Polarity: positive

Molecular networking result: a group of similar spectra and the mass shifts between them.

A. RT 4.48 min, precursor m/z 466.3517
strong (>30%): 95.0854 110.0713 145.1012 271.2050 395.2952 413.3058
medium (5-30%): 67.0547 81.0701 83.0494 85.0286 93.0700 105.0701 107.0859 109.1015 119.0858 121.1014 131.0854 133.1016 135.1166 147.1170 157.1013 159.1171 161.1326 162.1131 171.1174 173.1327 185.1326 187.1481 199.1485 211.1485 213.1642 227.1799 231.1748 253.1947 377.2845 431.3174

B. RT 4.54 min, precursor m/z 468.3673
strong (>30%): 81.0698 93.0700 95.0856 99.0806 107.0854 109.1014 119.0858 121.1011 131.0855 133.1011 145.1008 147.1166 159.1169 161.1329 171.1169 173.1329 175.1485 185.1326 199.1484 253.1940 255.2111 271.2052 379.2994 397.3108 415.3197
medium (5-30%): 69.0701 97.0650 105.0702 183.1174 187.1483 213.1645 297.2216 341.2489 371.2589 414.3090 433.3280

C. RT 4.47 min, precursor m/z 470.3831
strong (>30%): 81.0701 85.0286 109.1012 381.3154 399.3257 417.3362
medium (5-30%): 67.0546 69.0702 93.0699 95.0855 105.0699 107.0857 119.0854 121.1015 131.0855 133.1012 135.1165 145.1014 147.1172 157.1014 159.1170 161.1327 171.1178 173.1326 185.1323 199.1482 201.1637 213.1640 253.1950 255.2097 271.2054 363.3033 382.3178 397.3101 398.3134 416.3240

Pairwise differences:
C = B +H2 (2.0158)
B = A +H2 (2.0155)

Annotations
C: Assigned ions: 417.3362 C27H45O3+, 399.3257 C27H43O2+, 381.3154 C27H41O+, 85.0286 C4H5O2+. [M+H]+ of CAR 20:1;O, C27H51NO5 (rule-based lipid annotation).
B: Composition C27H50NO5+; not identified further. Class: Steroids and steroid derivatives.
A: Likely formula C27H44O5 ([M+NH4]+, ion C27H48NO5+). Class: Steroids and steroid derivatives.
